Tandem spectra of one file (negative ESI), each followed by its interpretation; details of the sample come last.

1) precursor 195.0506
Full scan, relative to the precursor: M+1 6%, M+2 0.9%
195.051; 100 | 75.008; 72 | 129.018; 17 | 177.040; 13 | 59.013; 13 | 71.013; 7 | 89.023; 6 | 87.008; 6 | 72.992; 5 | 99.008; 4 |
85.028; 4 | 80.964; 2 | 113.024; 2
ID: Losses: H2O (water) to 177.040. Marker ions: 59.013 acetate or sugar cross-ring ion. Tentative: Gluconic acid (C6H12O7, [M-H]-), O=C(O)C(O)C(O)C(O)C(O)CO, or a close isomer. RT 166 s. Collision energy 57.

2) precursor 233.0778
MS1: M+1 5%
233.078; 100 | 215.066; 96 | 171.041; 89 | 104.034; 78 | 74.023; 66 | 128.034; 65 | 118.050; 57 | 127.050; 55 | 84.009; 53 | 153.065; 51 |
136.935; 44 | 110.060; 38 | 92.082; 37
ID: Peaks explained: 215.066 C8H11N2O5-, 171.041 C6H7N2O4-, 128.034 C5H6NO3-, 118.050 C4H8NO3-, 104.034 C3H6NO3-, 74.023 C2H4NO2-. Ion C8H13N2O6-, likely [M-H]- of C8H14N2O6; structure open. Class: Carboxylic acids and derivatives. Estimated probability 0.96. RT 179 s. Collision energy 57.
Ranked candidates for C8H14N2O6 [M-H]-: aspartylthreonine, CC(O)C(NC(=O)C(N)CC(=O)O)C(=O)O 35%; H-glu-ser-oh, NC(CCC(=O)O)C(=O)NC(CO)C(=O)O 4%; beta-aspartyl-threonine, CC(O)C(NC(=O)CC(N)C(=O)O)C(=O)O 3%; none of these 58%

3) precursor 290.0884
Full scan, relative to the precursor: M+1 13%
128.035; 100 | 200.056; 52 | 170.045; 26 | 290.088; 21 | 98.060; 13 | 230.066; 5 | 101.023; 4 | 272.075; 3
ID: Fragment formulas: 200.056 C8H10NO5-, 170.045 C7H8NO4-, 128.035 C5H6NO3-, 98.060 C5H8NO-. Ion C11H16NO8-, likely [M-H]- of C11H17NO8; structure open. Class: Carboxylic acids and derivatives. Estimated probability 0.99. RT 165 s. Collision energy 57.
Ranked candidates for C11H17NO8 [M-H]-: N-Fructosyl pyroglutamate, O=C(O)C1CCC(=O)N1CC1(O)OC(CO)C(O)C1O 30%; O=C(O)C1CCC(=O)N1CC1(O)OCC(O)C(O)C1O 17%; O=C(CN1C(=O)CCC1C(=O)O)C(O)C(O)C(O)CO 5%; none of these 48%

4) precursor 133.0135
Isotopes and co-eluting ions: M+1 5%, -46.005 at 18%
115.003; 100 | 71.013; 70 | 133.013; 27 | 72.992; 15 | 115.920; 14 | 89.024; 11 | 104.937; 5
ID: Fragment formulas: 115.003 C4H3O4-, 71.013 C3H3O2-. Composition C4H5O5-; not identified further. Class: Hydroxy acids and derivatives. Estimated probability 1.00. RT 168 s. Collision energy 57.

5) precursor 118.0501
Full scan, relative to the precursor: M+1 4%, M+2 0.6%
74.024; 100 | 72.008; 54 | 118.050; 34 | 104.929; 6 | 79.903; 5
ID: Fragments: 74.024 C2H4NO2-, 72.008 C2H2NO2-. Ion C4H8NO3-, likely [M-H]- of C4H9NO3; structure open. Estimated probability 0.97. RT 166 s. Collision energy 57.
Ranked candidates for C4H9NO3 [M-H]-: threonine, CC(O)C(N)C(=O)O 14%; 2,3-dihydroxybutanamide, CC(O)C(O)C(N)=O 9%; O-methylserine, COCC(N)C(=O)O 5%; none of these 72%

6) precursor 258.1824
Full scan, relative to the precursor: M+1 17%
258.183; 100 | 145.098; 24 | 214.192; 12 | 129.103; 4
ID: Fragments: 214.192 C11H24N3O-, 145.098 C6H13N2O2-, 129.103 C6H13N2O-. Ion C12H24N3O3-, likely [M-H]- of C12H25N3O3; structure open. Class: Carboxylic acids and derivatives. Estimated probability 0.99. RT 172 s. Collision energy 57.
Ranked candidates for C12H25N3O3 [M-H]-: isoleucyl-lysine, CCC(C)C(N)C(=O)NC(CCCCN)C(=O)O 19%; leucyllysine, CC(C)CC(N)C(=O)NC(CCCCN)C(=O)O 12%; 2-amino-6-(6-aminohexanoylamino)hexanoic acid, NCCCCCC(=O)NCCCCC(N)C(=O)O 4%; none of these 65%

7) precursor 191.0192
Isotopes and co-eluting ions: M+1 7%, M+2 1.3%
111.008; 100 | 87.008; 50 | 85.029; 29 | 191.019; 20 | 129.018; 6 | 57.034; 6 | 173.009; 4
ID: Fragment formulas: 111.008 C5H3O3-, 87.008 C3H3O3-. Level 2: Citric acid | C6H8O7 | [M-H]- | O=C(O)CC(O)(CC(=O)O)C(=O)O. RT 168 s. Collision energy 57.

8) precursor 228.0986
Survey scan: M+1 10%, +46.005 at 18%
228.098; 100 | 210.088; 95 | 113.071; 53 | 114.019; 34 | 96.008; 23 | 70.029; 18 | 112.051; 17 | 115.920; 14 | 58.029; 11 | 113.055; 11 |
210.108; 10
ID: Fragments: 210.088 C9H12N3O3-, 113.071 C5H9N2O-. Composition C9H14N3O4-; not identified further. Estimated probability 1.00. RT 170 s. Collision energy 57.

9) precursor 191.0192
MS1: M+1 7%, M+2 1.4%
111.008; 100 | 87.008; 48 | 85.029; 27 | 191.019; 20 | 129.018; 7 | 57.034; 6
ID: Peaks explained: 129.018 C5H5O4-, 111.008 C5H3O3-, 87.008 C3H3O3-, 85.029 C4H5O2-, 57.034 C3H5O-. Citric acid, C6H8O7, [M-H]-, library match (level 2). SMILES OC(=O)CC(O)(CC(=O)O)C(=O)O. (Organic acids and derivatives / Carboxylic acids and derivatives). RT 164 s. Collision energy 57.

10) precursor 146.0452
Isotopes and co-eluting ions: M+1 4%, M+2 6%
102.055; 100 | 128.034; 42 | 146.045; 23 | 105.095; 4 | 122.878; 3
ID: Composition C5H8NO4-; not identified further. May be an in-source fragment. Estimated probability 1.00. RT 173 s. Collision energy 57.

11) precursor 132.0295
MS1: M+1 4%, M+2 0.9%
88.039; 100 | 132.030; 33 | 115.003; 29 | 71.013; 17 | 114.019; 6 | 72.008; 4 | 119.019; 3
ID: Main product ions: 115.003 C4H3O4-, 88.039 C3H6NO2-. Composition C4H6NO4-; not identified further. Class: Carboxylic acids and derivatives. May be an in-source fragment. Estimated probability 0.92. RT 178 s. Collision energy 57.

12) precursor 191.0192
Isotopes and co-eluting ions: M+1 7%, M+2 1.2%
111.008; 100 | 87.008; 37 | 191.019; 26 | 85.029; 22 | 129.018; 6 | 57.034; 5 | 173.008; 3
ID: Main product ions: 111.008 C5H3O3-, 87.008 C3H3O3-, 85.029 C4H5O2-. Level 2: Citric acid | C6H8O7 | [M-H]- | O=C(O)CC(O)(CC(=O)O)C(=O)O. RT 160 s. Collision energy 57.

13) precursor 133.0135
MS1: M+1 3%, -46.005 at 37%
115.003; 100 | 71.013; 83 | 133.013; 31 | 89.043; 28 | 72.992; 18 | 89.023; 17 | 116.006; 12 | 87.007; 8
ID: Neutral losses: H2O (water) to 115.003, C2H4O2 (acetic acid) to 72.992. [M-H]-, C4H6O5, O=C(O)CC(O)C(=O)O, Malic acid [level 2]. Belongs to Hydroxy acids and derivatives. RT 176 s. Collision energy 57.

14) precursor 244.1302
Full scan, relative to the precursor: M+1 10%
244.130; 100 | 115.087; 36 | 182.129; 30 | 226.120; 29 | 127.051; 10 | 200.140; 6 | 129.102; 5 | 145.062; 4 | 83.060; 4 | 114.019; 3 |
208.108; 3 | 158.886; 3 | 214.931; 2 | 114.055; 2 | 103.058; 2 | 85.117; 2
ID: Fragment formulas: 182.129 C9H16N3O-, 115.087 C5H11N2O-. Composition C10H18N3O4-; not identified further. Class: Carboxylic acids and derivatives. Estimated probability 1.00. RT 165 s. Collision energy 57.

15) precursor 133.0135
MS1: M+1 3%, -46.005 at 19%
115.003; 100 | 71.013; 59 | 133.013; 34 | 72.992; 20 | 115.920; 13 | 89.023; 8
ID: Main product ions: 115.003 C4H3O4-, 72.992 C2HO3-, 71.013 C3H3O2-. Composition C4H5O5-; not identified further. Estimated probability 1.00. RT 163 s. Collision energy 57.

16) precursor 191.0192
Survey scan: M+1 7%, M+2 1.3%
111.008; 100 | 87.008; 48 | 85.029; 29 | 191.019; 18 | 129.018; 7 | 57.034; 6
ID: Peaks explained: 129.018 C5H5O4-, 111.008 C5H3O3-, 87.008 C3H3O3-, 85.029 C4H5O2-. Level 2: Citric acid | C6H8O7 | [M-H]- | O=C(O)CC(O)(CC(=O)O)C(=O)O. (Organic acids and derivatives / Carboxylic acids and derivatives). RT 173 s. Collision energy 57.

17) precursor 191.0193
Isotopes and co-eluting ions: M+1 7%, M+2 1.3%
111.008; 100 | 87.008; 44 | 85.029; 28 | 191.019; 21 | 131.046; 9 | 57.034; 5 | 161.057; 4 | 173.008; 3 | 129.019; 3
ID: Main product ions: 111.008 C5H3O3-, 87.008 C3H3O3-, 85.029 C4H5O2-. Level 2: Citric acid | C6H8O7 | [M-H]- | O=C(O)CC(O)(CC(=O)O)C(=O)O. RT 177 s. Collision energy 57.

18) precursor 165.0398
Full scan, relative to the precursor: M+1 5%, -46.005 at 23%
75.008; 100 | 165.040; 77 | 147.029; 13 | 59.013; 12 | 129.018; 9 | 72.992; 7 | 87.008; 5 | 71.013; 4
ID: Fragments: 147.029 C5H7O5-, 129.018 C5H5O4-, 75.008 C2H3O3-, 59.013 C2H3O2-. Composition C5H9O6-; not identified further. Estimated probability 1.00. RT 160 s. Collision energy 57.

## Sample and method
Mass spectrometer: Thermo Q Exactive HF hybrid Orbitrap
Run type: medium control
Dose: 20 µM
Material: bacterial growth medium
Medium: Brain Heart Infusion
Treatment: Clotrimazole
Sample metadata: sample source: bacterial growth media
Dataset: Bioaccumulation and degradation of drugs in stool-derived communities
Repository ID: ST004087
